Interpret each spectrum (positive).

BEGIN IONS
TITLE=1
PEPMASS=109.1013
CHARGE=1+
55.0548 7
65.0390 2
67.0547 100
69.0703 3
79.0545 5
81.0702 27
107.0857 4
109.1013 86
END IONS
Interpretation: Composition C8H13+; not identified further. Possibly formed in the source. Estimated probability 1.00. It comes off at 206 s.
Peak formulas, by exact mass: 109.1013 = C8H13+ (precursor); 81.0702 = C6H9+ loss of C2H4; 79.0545 = C6H7+ loss of C2H6; 67.0547 = C5H7+ loss of C3H6; 55.0548 = C4H7+ loss of C4H6

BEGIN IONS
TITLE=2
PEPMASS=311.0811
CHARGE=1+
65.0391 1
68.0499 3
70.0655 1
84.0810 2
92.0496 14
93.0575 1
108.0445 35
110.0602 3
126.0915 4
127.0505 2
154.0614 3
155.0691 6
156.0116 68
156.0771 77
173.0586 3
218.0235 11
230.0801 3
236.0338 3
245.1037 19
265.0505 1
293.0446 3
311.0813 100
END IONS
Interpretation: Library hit: Sulfadimethoxine; C12H14N4O4S; [M+H]+; COc1cc(NS(=O)(=O)c2ccc(N)cc2)nc(OC)n1. Ambiguous: Sulfadoxine (COc1ncnc(NS(=O)(=O)c2ccc(N)cc2)c1OC) fits too. Class: Benzenoids > Benzene and substituted derivatives. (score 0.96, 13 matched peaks). It comes off at 218 s.
Peak formulas, by exact mass: 311.0813 = C12H15N4O4S+ (precursor); 245.1037 = C12H13N4O2+ loss of H2O2S; 218.0235 = C6H8N3O4S+ loss of C6H7N; 156.0771 = C6H10N3O2+; 156.0116 = C6H6NO2S+; 154.0614 = C6H8N3O2+; 127.0505 = C5H7N2O2+; 110.0602 = C6H8NO+; 108.0445 = C6H6NO+; 92.0496 = C6H6N+; 65.0391 = C5H5+

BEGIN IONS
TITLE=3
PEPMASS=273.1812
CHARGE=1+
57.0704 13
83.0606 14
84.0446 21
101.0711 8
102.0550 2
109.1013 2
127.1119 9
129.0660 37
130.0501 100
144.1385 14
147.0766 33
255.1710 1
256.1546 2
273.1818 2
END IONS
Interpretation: C13H24N2O4, [M+H]+, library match (level 2). SMILES CCCCCCCC(=O)NC(CCC(N)=O)C(=O)O. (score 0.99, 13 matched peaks). It comes off at 219 s.
Peak formulas, by exact mass: 273.1818 = C13H25N2O4+ (precursor); 256.1546 = C13H22NO4+ loss of NH3; 255.1710 = C13H23N2O3+ loss of H2O; 147.0766 = C5H11N2O3+; 144.1385 = C8H18NO+; 130.0501 = C5H8NO3+; 129.0660 = C5H9N2O2+; 127.1119 = C8H15O+; 109.1013 = C8H13+; 102.0550 = C4H8NO2+; 101.0711 = C4H9N2O+; 84.0446 = C4H6NO+; 83.0606 = C4H7N2+; 57.0704 = C4H9+

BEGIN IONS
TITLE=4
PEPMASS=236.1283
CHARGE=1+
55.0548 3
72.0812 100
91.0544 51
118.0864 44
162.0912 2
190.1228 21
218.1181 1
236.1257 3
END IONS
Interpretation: C13H17NO3, [M+H]+, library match (level 2). SMILES CC(C)C(NC(=O)Cc1ccccc1)C(=O)O Regioisomers cannot be ruled out by MS2. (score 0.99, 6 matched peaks). It comes off at 220 s.
Peak formulas, by exact mass: 236.1257 = C13H18NO3+ (precursor); 218.1181 = C13H16NO2+ loss of H2O; 190.1228 = C12H16NO+ loss of CH2O2; 118.0864 = C5H12NO2+; 91.0544 = C7H7+ benzyl/tropylium; 72.0812 = C4H10N+ valine immonium; 55.0548 = C4H7+

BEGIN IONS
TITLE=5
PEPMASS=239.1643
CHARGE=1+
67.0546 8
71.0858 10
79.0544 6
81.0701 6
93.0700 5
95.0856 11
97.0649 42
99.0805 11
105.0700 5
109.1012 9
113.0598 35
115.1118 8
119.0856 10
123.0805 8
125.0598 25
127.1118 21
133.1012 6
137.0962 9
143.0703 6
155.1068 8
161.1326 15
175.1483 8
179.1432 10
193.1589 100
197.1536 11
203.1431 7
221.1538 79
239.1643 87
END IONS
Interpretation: Composition C14H23O3+; not identified further. Estimated probability 1.00. It comes off at 224 s.
Peak formulas, by exact mass: 239.1643 = C14H23O3+ (precursor); 221.1538 = C14H21O2+ loss of H2O; 203.1431 = C14H19O+ loss of 2 H2O; 197.1536 = C12H21O2+ loss of C2H2O; 193.1589 = C13H21O+ loss of CH2O2; 179.1432 = C12H19O+ loss of C2H4O2; 175.1483 = C13H19+ loss of CH2O2 + H2O; 161.1326 = C12H17+ loss of C2H6O3; 155.1068 = C9H15O2+ loss of C5H8O; 143.0703 = C7H11O3+ loss of C7H12; 137.0962 = C9H13O+; 133.1012 = C10H13+; 127.1118 = C8H15O+; 125.0598 = C7H9O2+; 123.0805 = C8H11O+; 119.0856 = C9H11+; 115.1118 = C7H15O+; 113.0598 = C6H9O2+; 109.1012 = C8H13+; 105.0700 = C8H9+; 99.0805 = C6H11O+; 97.0649 = C6H9O+; 95.0856 = C7H11+; 93.0700 = C7H9+; 81.0701 = C6H9+; 79.0544 = C6H7+; 71.0858 = C5H11+; 67.0546 = C5H7+

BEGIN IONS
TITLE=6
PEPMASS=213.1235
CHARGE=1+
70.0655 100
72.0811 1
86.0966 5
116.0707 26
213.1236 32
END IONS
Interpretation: Ion C10H17N2O3+, likely [M+H]+ of C10H16N2O3; structure open. Class: Carboxylic acids and derivatives. Estimated probability 1.00. It comes off at 227 s.
Peak formulas, by exact mass: 213.1236 = C10H17N2O3+ (precursor); 116.0707 = C5H10NO2+ loss of C5H7NO; 86.0966 = C5H12N+; 70.0655 = C4H8N+
Ranked candidates for C10H16N2O3 [M+H]+: Pro-Pro, O=C(O)C1CCCN1C(=O)C1CCCN1: 36%; other: 64%

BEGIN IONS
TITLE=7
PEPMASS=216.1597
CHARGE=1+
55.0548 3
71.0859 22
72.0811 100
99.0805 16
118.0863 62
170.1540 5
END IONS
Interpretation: Ion C11H22NO3+, likely [M+H]+ of C11H21NO3; structure open. Class: Carboxylic acids and derivatives. Estimated probability 0.99. It comes off at 234 s.
Peak formulas, by exact mass: 170.1540 = C10H20NO+ loss of CH2O2; 118.0863 = C5H12NO2+ loss of C6H10O; 99.0805 = C6H11O+; 72.0811 = C4H10N+; 71.0859 = C5H11+

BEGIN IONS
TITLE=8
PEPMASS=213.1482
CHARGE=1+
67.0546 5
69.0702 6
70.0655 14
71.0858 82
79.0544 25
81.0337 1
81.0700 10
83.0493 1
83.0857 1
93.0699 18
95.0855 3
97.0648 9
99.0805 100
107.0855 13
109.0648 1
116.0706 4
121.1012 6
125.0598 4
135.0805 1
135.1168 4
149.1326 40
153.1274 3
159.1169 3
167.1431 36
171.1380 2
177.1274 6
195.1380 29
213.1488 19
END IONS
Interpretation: Formula only (level 4): ion C12H21O3+; adduct uncertain. It comes off at 240 s.
Peak formulas, by exact mass: 213.1488 = C12H21O3+ (precursor); 195.1380 = C12H19O2+ loss of H2O; 177.1274 = C12H17O+ loss of 2 H2O; 167.1431 = C11H19O+ loss of CH2O2; 149.1326 = C11H17+ loss of CH2O2 + H2O; 135.1168 = C10H15+ loss of C2H6O3; 121.1012 = C9H13+ loss of C3H8O3; 107.0855 = C8H11+; 99.0805 = C6H11O+; 97.0648 = C6H9O+; 93.0699 = C7H9+; 81.0700 = C6H9+; 79.0544 = C6H7+; 71.0858 = C5H11+; 69.0702 = C5H9+; 67.0546 = C5H7+

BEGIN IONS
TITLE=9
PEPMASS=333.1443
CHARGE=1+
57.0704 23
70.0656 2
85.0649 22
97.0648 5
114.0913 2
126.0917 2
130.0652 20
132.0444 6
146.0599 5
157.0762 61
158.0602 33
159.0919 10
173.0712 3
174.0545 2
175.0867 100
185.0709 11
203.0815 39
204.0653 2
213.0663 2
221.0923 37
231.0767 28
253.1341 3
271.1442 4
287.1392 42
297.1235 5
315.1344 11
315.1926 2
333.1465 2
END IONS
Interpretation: Ion C17H21N2O5+, likely [M+H]+ of C17H20N2O5; structure open. Estimated probability 0.89. It comes off at 243 s.
Peak formulas, by exact mass: 333.1465 = C17H21N2O5+ (precursor); 315.1344 = C17H19N2O4+ loss of H2O; 297.1235 = C17H17N2O3+ loss of 2 H2O; 287.1392 = C16H19N2O3+ loss of CH2O2; 231.0767 = C12H11N2O3+; 221.0923 = C11H13N2O3+; 203.0815 = C11H11N2O2+; 185.0709 = C11H9N2O+; 175.0867 = C10H11N2O+; 159.0919 = C10H11N2+; 158.0602 = C10H8NO+; 157.0762 = C10H9N2+; 146.0599 = C9H8NO+; 132.0444 = C8H6NO+; 130.0652 = C9H8N+; 97.0648 = C6H9O+; 85.0649 = C5H9O+; 57.0704 = C4H9+

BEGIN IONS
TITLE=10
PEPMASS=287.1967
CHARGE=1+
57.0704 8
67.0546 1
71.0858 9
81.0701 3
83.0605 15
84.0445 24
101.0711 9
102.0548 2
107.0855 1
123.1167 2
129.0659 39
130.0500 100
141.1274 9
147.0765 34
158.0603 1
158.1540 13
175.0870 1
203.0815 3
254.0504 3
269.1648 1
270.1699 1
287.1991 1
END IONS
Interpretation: Ion C14H27N2O4+, likely [M+H]+ of C14H26N2O4; structure open. Class: Carboxylic acids and derivatives. Estimated probability 1.00. It comes off at 250 s.
Peak formulas, by exact mass: 287.1991 = C14H27N2O4+ (precursor); 158.1540 = C9H20NO+; 147.0765 = C5H11N2O3+; 141.1274 = C9H17O+; 130.0500 = C5H8NO3+; 129.0659 = C5H9N2O2+; 101.0711 = C4H9N2O+; 84.0445 = C4H6NO+; 83.0605 = C4H7N2+; 71.0858 = C5H11+; 57.0704 = C4H9+

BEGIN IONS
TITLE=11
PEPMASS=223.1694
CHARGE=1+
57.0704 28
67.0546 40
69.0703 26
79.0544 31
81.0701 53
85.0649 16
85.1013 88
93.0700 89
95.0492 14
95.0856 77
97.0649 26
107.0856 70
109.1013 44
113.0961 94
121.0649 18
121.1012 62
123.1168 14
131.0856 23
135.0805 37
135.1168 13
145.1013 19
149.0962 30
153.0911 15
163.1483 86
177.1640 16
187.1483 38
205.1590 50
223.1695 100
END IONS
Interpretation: Composition C14H23O2+; not identified further. Estimated probability 1.00. It comes off at 250 s.
Peak formulas, by exact mass: 223.1695 = C14H23O2+ (precursor); 205.1590 = C14H21O+ loss of H2O; 187.1483 = C14H19+ loss of 2 H2O; 177.1640 = C13H21+ loss of CH2O2; 163.1483 = C12H19+ loss of C2H4O2; 153.0911 = C9H13O2+ loss of C5H10; 149.0962 = C10H13O+ loss of C4H10O; 145.1013 = C11H13+ loss of C3H10O2; 135.1168 = C10H15+ loss of C4H8O2; 135.0805 = C9H11O+ loss of C5H12O; 123.1168 = C9H15+; 121.1012 = C9H13+; 121.0649 = C8H9O+; 113.0961 = C7H13O+; 109.1013 = C8H13+; 107.0856 = C8H11+; 97.0649 = C6H9O+; 95.0856 = C7H11+; 95.0492 = C6H7O+; 93.0700 = C7H9+; 85.1013 = C6H13+; 85.0649 = C5H9O+; 81.0701 = C6H9+; 79.0544 = C6H7+; 69.0703 = C5H9+; 67.0546 = C5H7+; 57.0704 = C4H9+

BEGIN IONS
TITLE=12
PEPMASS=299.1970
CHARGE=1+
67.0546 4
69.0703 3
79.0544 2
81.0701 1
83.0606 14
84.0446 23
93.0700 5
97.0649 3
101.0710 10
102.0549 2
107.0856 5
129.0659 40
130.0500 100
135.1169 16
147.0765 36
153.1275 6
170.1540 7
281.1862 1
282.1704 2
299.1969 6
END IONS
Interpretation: Composition C15H27N2O4+; not identified further. Class: Carboxylic acids and derivatives. Estimated probability 1.00. It comes off at 251 s.
Peak formulas, by exact mass: 299.1969 = C15H27N2O4+ (precursor); 170.1540 = C10H20NO+; 153.1275 = C10H17O+; 147.0765 = C5H11N2O3+; 135.1169 = C10H15+; 130.0500 = C5H8NO3+; 129.0659 = C5H9N2O2+; 107.0856 = C8H11+; 101.0710 = C4H9N2O+; 93.0700 = C7H9+; 84.0446 = C4H6NO+; 83.0606 = C4H7N2+

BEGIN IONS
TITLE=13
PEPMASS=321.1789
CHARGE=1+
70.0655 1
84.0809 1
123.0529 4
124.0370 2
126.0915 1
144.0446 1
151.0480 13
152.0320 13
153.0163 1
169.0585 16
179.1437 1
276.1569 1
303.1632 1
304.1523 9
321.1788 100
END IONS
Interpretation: Ion C15H26N2NaO4+, likely [M+Na]+ of C15H26N2O4; structure open. Class: Carboxylic acids and derivatives. Estimated probability 0.99. It comes off at 251 s.
Peak formulas, by exact mass: 321.1788 = C15H26N2NaO4+ (precursor); 304.1523 = C15H23NNaO4+ loss of NH3; 276.1569 = C14H23NNaO3+ loss of CH3NO; 169.0585 = C5H10N2NaO3+; 152.0320 = C5H7NNaO3+; 151.0480 = C5H8N2NaO2+; 126.0915 = C7H12NO+; 124.0370 = C4H7NNaO2+; 123.0529 = C4H8N2NaO+; 84.0809 = C5H10N+; 70.0655 = C4H8N+

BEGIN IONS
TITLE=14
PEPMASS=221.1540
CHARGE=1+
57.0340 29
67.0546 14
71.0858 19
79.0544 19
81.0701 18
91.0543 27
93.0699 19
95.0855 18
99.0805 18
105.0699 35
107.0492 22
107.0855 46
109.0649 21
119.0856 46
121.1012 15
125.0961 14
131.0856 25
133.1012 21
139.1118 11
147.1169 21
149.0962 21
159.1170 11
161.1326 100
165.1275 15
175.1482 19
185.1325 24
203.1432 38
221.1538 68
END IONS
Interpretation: Composition C14H21O2+; not identified further. Estimated probability 1.00. It comes off at 254 s.
Peak formulas, by exact mass: 221.1538 = C14H21O2+ (precursor); 203.1432 = C14H19O+ loss of H2O; 185.1325 = C14H17+ loss of 2 H2O; 175.1482 = C13H19+ loss of CH2O2; 165.1275 = C11H17O+ loss of C3H4O; 161.1326 = C12H17+ loss of C2H4O2; 159.1170 = C12H15+ loss of C2H6O2; 149.0962 = C10H13O+ loss of C4H8O; 147.1169 = C11H15+ loss of C3H6O2; 139.1118 = C9H15O+ loss of C5H6O; 133.1012 = C10H13+ loss of C4H8O2; 131.0856 = C10H11+ loss of C4H10O2; 125.0961 = C8H13O+ loss of C6H8O; 121.1012 = C9H13+; 119.0856 = C9H11+; 109.0649 = C7H9O+; 107.0855 = C8H11+; 107.0492 = C7H7O+; 105.0699 = C8H9+; 99.0805 = C6H11O+; 95.0855 = C7H11+; 93.0699 = C7H9+; 91.0543 = C7H7+; 81.0701 = C6H9+; 79.0544 = C6H7+; 71.0858 = C5H11+; 67.0546 = C5H7+; 57.0340 = C3H5O+

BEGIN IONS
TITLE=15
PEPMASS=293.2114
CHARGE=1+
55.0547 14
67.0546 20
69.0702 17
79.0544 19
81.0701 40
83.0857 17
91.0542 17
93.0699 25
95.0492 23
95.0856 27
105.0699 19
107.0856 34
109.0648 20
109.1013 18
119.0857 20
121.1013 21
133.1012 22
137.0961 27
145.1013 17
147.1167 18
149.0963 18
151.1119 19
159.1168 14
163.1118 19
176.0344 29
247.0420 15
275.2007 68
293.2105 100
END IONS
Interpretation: Composition C18H29O3+; not identified further. Class: Fatty Acyls. Estimated probability 1.00. It comes off at 255 s.
Peak formulas, by exact mass: 293.2105 = C18H29O3+ (precursor); 275.2007 = C18H27O2+ loss of H2O; 163.1118 = C11H15O+; 159.1168 = C12H15+; 151.1119 = C10H15O+; 149.0963 = C10H13O+; 147.1167 = C11H15+; 145.1013 = C11H13+; 137.0961 = C9H13O+; 133.1012 = C10H13+; 121.1013 = C9H13+; 119.0857 = C9H11+; 109.1013 = C8H13+; 109.0648 = C7H9O+; 107.0856 = C8H11+; 105.0699 = C8H9+; 95.0856 = C7H11+; 95.0492 = C6H7O+; 93.0699 = C7H9+; 91.0542 = C7H7+; 83.0857 = C6H11+; 81.0701 = C6H9+; 79.0544 = C6H7+; 69.0702 = C5H9+; 67.0546 = C5H7+; 55.0547 = C4H7+

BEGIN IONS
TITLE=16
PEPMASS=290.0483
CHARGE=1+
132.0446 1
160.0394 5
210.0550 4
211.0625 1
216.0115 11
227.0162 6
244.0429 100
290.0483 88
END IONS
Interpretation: Ion C14H12NO4S+, likely [M+H]+ of C14H11NO4S; structure open. Estimated probability 0.87. It comes off at 258 s.
Peak formulas, by exact mass: 290.0483 = C14H12NO4S+ (precursor); 244.0429 = C13H10NO2S+ loss of CH2O2; 227.0162 = C13H7O2S+ loss of CH5NO2; 216.0115 = C11H6NO2S+ loss of C3H6O2; 210.0550 = C13H8NO2+ loss of CH4O2S; 160.0394 = C9H6NO2+

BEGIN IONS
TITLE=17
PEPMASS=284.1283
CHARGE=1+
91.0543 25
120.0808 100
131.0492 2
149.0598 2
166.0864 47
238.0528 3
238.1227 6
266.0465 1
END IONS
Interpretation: Level 2: C17H17NO3 | [M+H]+ | O=C(Cc1ccccc1)NC(Cc1ccccc1)C(=O)O. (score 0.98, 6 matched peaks). It comes off at 259 s.
Peak formulas, by exact mass: 238.1227 = C16H16NO+ loss of CH2O2; 166.0864 = C9H12NO2+; 149.0598 = C9H9O2+; 131.0492 = C9H7O+; 120.0808 = C8H10N+ phenylalanine immonium; 91.0543 = C7H7+ benzyl/tropylium

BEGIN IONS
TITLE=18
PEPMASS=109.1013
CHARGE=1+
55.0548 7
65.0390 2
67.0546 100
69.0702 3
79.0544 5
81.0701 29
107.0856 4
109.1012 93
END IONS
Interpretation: Composition C8H13+; not identified further. Estimated probability 1.00. It comes off at 261 s.
Peak formulas, by exact mass: 109.1012 = C8H13+ (precursor); 81.0701 = C6H9+ loss of C2H4; 79.0544 = C6H7+ loss of C2H6; 67.0546 = C5H7+ loss of C3H6; 55.0548 = C4H7+ loss of C4H6

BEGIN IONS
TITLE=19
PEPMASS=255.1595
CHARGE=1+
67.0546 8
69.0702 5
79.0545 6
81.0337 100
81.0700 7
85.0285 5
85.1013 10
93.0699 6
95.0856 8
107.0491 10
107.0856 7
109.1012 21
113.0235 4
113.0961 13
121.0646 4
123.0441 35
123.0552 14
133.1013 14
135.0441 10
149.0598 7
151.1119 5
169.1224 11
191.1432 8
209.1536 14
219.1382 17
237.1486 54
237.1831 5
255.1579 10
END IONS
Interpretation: Best ion formula, uncertain: C14H23O4+. Estimated probability 0.83. It comes off at 263 s.
Peak formulas, by exact mass: 255.1579 = C14H23O4+ (precursor); 237.1486 = C14H21O3+ loss of H2O; 219.1382 = C14H19O2+ loss of 2 H2O; 209.1536 = C13H21O2+ loss of CH2O2; 191.1432 = C13H19O+ loss of CH2O2 + H2O; 169.1224 = C10H17O2+ loss of C4H6O2; 151.1119 = C10H15O+; 135.0441 = C8H7O2+; 133.1013 = C10H13+; 123.0441 = C7H7O2+; 121.0646 = C8H9O+; 113.0961 = C7H13O+; 113.0235 = C5H5O3+; 109.1012 = C8H13+; 107.0856 = C8H11+; 107.0491 = C7H7O+; 95.0856 = C7H11+; 93.0699 = C7H9+; 85.1013 = C6H13+; 85.0285 = C4H5O2+; 81.0700 = C6H9+; 81.0337 = C5H5O+; 79.0545 = C6H7+; 69.0702 = C5H9+; 67.0546 = C5H7+

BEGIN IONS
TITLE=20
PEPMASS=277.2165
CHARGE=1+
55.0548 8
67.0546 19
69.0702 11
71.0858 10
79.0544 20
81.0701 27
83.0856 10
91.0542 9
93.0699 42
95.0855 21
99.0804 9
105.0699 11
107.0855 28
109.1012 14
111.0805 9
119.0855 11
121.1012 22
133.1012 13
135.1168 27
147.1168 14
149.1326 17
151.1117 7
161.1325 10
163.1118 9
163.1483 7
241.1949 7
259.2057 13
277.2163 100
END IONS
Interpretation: Composition C18H29O2+; not identified further. Estimated probability 1.00. It comes off at 263 s.
Peak formulas, by exact mass: 277.2163 = C18H29O2+ (precursor); 259.2057 = C18H27O+ loss of H2O; 241.1949 = C18H25+ loss of 2 H2O; 163.1483 = C12H19+; 163.1118 = C11H15O+; 161.1325 = C12H17+; 151.1117 = C10H15O+; 149.1326 = C11H17+; 147.1168 = C11H15+; 135.1168 = C10H15+; 133.1012 = C10H13+; 121.1012 = C9H13+; 119.0855 = C9H11+; 111.0805 = C7H11O+; 109.1012 = C8H13+; 107.0855 = C8H11+; 105.0699 = C8H9+; 99.0804 = C6H11O+; 95.0855 = C7H11+; 93.0699 = C7H9+; 91.0542 = C7H7+; 83.0856 = C6H11+; 81.0701 = C6H9+; 79.0544 = C6H7+; 71.0858 = C5H11+; 69.0702 = C5H9+; 67.0546 = C5H7+; 55.0548 = C4H7+

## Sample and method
Study organism: Bacteria
Mass spectrometer: Q Exactive
Sample metadata: strain: JB182; treatment: iron added
Study: Cheese culture extracts 20190516
